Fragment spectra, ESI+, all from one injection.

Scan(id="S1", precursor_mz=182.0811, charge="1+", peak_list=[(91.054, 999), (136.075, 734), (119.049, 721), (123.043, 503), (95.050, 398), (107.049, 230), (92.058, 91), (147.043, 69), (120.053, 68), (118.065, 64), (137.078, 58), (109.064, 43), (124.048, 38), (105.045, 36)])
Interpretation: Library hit: Tyrosine; C9H11NO3; [M+H]+; NC(Cc1ccc(O)cc1)C(=O)O. RT 0.3 min.
Annotated peaks: 147.043 C9H7O2+ (loss of H2O + NH3); 136.075 C8H10NO+ tyrosine immonium; 123.043 C7H7O2+ (loss of C2H5NO); 119.049 C8H7O+ (loss of CH5NO2); 118.065 C8H8N+ (loss of CH2O2 + H2O); 109.064 C7H9O+ from *Cc1ccc(O)cc1; 107.049 C7H7O+ hydroxybenzyl; 95.050 C6H7O+ from *c1ccc(O)cc1; 91.054 C7H7+ benzyl/tropylium

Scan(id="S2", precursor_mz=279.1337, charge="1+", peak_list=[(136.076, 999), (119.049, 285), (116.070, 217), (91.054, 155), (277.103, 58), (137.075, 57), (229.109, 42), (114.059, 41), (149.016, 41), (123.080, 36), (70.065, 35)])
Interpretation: Formula C14H18N2O4, ion [M+H]+. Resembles tyrosyl-proline (NC(Cc1ccc(O)cc1)C(=O)N1CCCC1C(=O)O) but not peak for peak; possibly an isomer. Compound class: Carboxylic acids and derivatives. RT 0.6 min.
Annotated peaks: 136.076 C8H10NO+; 119.049 C8H7O+; 116.070 C5H10NO2+; 91.054 C7H7+; 70.065 C4H8N+

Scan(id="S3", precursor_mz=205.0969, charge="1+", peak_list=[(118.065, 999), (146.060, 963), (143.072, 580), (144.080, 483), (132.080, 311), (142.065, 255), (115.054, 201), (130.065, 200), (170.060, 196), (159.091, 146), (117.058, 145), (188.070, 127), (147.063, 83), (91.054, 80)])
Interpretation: C11H12N2O2, seen as [M+H]+. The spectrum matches Tryptophan, NC(Cc1c[nH]c2ccccc12)C(=O)O (MSI level 2). RT 0.9 min.
Annotated peaks: 188.070 C11H10NO2+ (loss of NH3); 170.060 C11H8NO+ (loss of H2O + NH3); 159.091 C10H11N2+ tryptophan immonium; 146.060 C9H8NO+ (loss of C2H5NO); 144.080 C10H10N+ (loss of CH3NO2); 143.072 C10H9N+•; 142.065 C10H8N+ (loss of CH5NO2); 132.080 C9H10N+ from *Cc1c[nH]c2ccccc12; 130.065 C9H8N+ indolylmethyl (quinolinium); 118.065 C8H8N+ from *c1c[nH]c2ccccc12; 115.054 C9H7+ (loss of C2H6N2O2); 91.054 C7H7+

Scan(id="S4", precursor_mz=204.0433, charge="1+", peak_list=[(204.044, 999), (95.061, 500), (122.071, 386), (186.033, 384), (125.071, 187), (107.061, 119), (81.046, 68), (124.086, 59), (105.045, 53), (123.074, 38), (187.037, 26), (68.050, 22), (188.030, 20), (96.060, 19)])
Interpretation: The ion is C6H10N3O3S+. Confidence 0.99. RT 2.9 min.
Annotated peaks: 204.044 precursor; 186.033 C6H8N3O2S+ (loss of H2O); 125.071 C6H9N2O+ (loss of HNO2S); 124.086 C6H10N3+ (loss of SO3); 122.071 C6H8N3+ (loss of H2O3S); 107.061 C6H7N2+ (loss of H3NO3S); 105.045 C6H5N2+ (loss of H5NO3S); 95.061 C5H7N2+; 68.050 C4H6N+

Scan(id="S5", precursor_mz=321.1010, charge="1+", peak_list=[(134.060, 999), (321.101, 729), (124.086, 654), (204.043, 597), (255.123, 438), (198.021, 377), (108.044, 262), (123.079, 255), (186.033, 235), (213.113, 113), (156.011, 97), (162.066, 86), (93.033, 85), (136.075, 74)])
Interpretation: C14H16N4O3S, seen as [M+H]+. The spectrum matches N4-Acetylsulfamethazine, CC(=O)Nc1ccc(S(=O)(=O)Nc2nc(C)cc(C)n2)cc1 (MSI level 2). RT 3.4 min.
Annotated peaks: 321.101 precursor; 255.123 C14H15N4O+ (loss of H2O2S); 213.113 C12H13N4+; 204.043 C6H10N3O3S+; 198.021 C8H8NO3S+ from *S(=O)(=O)c1ccc(NC(C)=O)cc1; 186.033 C6H8N3O2S+ from *S(=O)(=O)Nc1nc(C)cc(C)n1; 162.066 C8H8N3O+; 156.011 C6H6NO2S+; 136.075 C8H10NO+ from *c1ccc(NC(C)=O)cc1; 134.060 C8H8NO+ from *c1ccc(NC(C)=O)cc1; 124.086 C6H10N3+ from *Nc1nc(C)cc(C)n1; 123.079 C6H9N3+•

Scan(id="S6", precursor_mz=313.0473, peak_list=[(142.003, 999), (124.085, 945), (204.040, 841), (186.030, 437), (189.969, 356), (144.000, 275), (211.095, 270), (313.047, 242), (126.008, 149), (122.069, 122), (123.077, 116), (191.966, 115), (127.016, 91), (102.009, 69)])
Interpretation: Not annotated. RT 4.2 min.

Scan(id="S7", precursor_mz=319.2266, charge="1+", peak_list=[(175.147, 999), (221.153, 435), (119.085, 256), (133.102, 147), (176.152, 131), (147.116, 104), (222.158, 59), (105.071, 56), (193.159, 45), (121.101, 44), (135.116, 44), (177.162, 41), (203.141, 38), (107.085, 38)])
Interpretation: The ion is C20H31O3+. Confidence 0.99. RT 5.3 min.
Annotated peaks: 221.153 C14H21O2+ (loss of C6H10O); 193.159 C13H21O+; 175.147 C13H19+; 147.116 C11H15+; 135.116 C10H15+; 133.102 C10H13+; 121.101 C9H13+; 119.085 C9H11+; 105.071 C8H9+

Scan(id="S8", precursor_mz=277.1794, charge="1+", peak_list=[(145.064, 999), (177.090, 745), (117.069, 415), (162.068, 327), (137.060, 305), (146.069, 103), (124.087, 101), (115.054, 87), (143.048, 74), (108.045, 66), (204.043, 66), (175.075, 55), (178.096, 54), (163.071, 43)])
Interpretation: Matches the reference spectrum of 6-Gingerol. Formula C17H26O4, ion [M+H-H2O]+, structure CCCCCC(O)CC(=O)CCc1ccc(O)c(OC)c1. RT 5.7 min.
Annotated peaks: 177.090 C11H13O2+; 175.075 C11H11O2+; 162.068 C10H10O2+•; 145.064 C10H9O+; 143.048 C10H7O+; 137.060 C8H9O2+; 117.069 C9H9+; 115.054 C9H7+

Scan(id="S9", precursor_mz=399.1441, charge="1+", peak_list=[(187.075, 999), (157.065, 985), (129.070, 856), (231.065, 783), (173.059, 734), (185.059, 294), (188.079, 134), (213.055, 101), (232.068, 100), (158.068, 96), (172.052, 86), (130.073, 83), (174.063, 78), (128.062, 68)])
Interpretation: [M+H]+, C22H22O7, C1Oc2cc3c(cc2O1)C(c1cc(OC)c(OC)c(OC)c1)C1C(=O)OCC1C3, Deoxypodophyllotoxin [level 2]. RT 5.8 min.
Annotated peaks: 231.065 C13H11O4+ from *C1c2cc3c(cc2CC2COC(=O)C21)OCO3; 213.055 C13H9O3+; 187.075 C12H11O2+; 185.059 C12H9O2+; 173.059 C11H9O2+; 157.065 C11H9O+; 129.070 C10H9+

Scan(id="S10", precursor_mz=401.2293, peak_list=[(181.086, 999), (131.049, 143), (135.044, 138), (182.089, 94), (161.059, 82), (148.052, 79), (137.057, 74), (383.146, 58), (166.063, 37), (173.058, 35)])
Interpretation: No confident match or formula. RT 6.0 min.

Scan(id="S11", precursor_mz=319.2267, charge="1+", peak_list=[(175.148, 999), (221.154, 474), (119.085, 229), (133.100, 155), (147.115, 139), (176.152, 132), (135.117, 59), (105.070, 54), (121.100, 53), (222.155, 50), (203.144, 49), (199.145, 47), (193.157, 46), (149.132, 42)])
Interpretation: The ion is C20H31O3+. Confidence 0.99. RT 6.4 min.
Annotated peaks: 221.154 C14H21O2+ (loss of C6H10O); 175.148 C13H19+; 149.132 C11H17+; 135.117 C10H15+; 133.100 C10H13+; 121.100 C9H13+; 119.085 C9H11+; 105.070 C8H9+

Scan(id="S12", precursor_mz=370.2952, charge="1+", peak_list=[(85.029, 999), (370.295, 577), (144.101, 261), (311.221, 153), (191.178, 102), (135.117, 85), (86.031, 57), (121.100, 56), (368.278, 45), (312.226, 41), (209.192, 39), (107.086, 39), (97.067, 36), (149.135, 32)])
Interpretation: CAR 14:1, C21H39NO4, [M+H]+; acylcarnitine by its class-specific fragments. RT 6.4 min.
Annotated peaks: 370.295 precursor; 311.221 C18H31O4+ (loss of C3H9N); 144.101 C7H14NO2+; 135.117 C10H15+; 121.100 C9H13+; 85.029 C4H5O2+

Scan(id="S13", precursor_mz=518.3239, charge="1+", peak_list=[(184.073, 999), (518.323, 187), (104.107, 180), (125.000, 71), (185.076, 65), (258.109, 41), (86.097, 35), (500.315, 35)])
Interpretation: Fragments are those of a lysophosphatidylcholine. Mass fits LPC 18:3, C26H48NO7P, as [M+H]+. RT 6.5 min.
Annotated peaks: 518.323 precursor; 258.109 C8H21NO6P+; 184.073 C5H15NO4P+; 125.000 C2H6O4P+; 104.107 C5H14NO+

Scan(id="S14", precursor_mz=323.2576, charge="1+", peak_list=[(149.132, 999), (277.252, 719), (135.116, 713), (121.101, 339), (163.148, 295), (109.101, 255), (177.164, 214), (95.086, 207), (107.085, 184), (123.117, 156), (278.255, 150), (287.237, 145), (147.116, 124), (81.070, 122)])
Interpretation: Putatively Imbricatolic Acid (C20H34O3, [M+H]+): C=C1CCC2C(C)(C(=O)O)CCCC2(C)C1CCC(C)CCO. RT 6.7 min.
Annotated peaks: 287.237 C20H31O+ (loss of 2 H2O); 277.252 C19H33O+ (loss of CH2O2); 177.164 C13H21+; 163.148 C12H19+; 149.132 C11H17+; 147.116 C11H15+; 135.116 C10H15+; 123.117 C9H15+; 121.101 C9H13+; 109.101 C8H13+; 107.085 C8H11+; 95.086 C7H11+; 81.070 C6H9+

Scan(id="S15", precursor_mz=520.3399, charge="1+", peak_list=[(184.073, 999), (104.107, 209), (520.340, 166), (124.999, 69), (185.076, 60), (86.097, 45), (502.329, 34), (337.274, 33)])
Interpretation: LPC 18:2, C26H50NO7P, [M+H]+; lysophosphatidylcholine by its class-specific fragments. Double-bond position and branching are not determined. RT 6.8 min.
Annotated peaks: 520.340 precursor; 184.073 C5H15NO4P+; 124.999 C2H6O4P+; 104.107 C5H14NO+; 86.097 C5H12N+

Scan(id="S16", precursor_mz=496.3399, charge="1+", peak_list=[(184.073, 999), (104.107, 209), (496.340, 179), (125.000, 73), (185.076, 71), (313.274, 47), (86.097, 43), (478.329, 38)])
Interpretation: Fragments are those of a lysophosphatidylcholine. Mass fits LPC 16:0, C24H50NO7P, as [M+H]+. RT 7.0 min.
Annotated peaks: 496.340 precursor; 313.274 C19H37O3+; 184.073 C5H15NO4P+; 125.000 C2H6O4P+; 104.107 C5H14NO+; 86.097 C5H12N+

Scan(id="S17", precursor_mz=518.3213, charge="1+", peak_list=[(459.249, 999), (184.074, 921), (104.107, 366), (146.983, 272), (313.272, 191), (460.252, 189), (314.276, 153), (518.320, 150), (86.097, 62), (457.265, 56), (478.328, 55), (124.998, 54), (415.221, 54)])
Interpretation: [M+Na]+ of C24H50NO7P. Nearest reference: LPC 16:0; the fit is partial. RT 7.0 min.
Annotated peaks: 518.320 precursor; 459.249 C21H41NaO7P+ (loss of C3H9N); 415.221 C19H37NaO6P+; 313.272 C19H37O3+; 146.983 C4H4O4P+; 104.107 C5H14NO+; 86.097 C5H12N+

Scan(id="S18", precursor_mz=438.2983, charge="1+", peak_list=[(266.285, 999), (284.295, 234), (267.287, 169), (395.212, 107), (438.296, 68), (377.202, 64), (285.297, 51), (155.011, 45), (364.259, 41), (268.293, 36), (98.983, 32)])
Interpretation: C21H45NO6P+; most likely C21H44NO6P as [M+H]+. No structure assigned. Likely class: Glycerophospholipids. Confidence 0.97. RT 7.1 min.
Annotated peaks: 438.296 precursor; 364.259 C18H39NO4P+ (loss of C3H6O2); 284.295 C18H38NO+; 266.285 C18H36N+; 155.011 C3H8O5P+

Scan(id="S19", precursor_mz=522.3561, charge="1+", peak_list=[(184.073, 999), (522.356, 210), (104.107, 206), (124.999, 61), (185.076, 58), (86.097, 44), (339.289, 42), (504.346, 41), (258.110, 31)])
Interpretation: [M+H]+ of LPC 18:1, C26H52NO7P (rule-based lipid annotation). RT 7.2 min.
Annotated peaks: 522.356 precursor; 504.346 C26H51NO6P+ (loss of H2O); 339.289 C21H39O3+; 184.073 C5H15NO4P+; 124.999 C2H6O4P+; 104.107 C5H14NO+; 86.097 C5H12N+

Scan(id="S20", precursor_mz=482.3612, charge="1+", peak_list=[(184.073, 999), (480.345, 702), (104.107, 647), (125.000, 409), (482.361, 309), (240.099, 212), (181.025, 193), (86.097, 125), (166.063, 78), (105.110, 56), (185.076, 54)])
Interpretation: [M+H]+ of C24H52NO6P. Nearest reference: LPC O-16:0; the fit is partial. Belongs to ether lysophosphatidylcholine. RT 7.2 min.
Annotated peaks: 482.361 precursor; 184.073 C5H15NO4P+; 166.063 C5H13NO3P+; 125.000 C2H6O4P+; 104.107 C5H14NO+; 86.097 C5H12N+

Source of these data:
Mass spectrometer: maXis
Run type: blank
Method: C18 reverse phase UHPLC, maXis Impact HD, ESI positive, LC-MS/MS
Project: GFOP - Food - Italy - Italy plate1
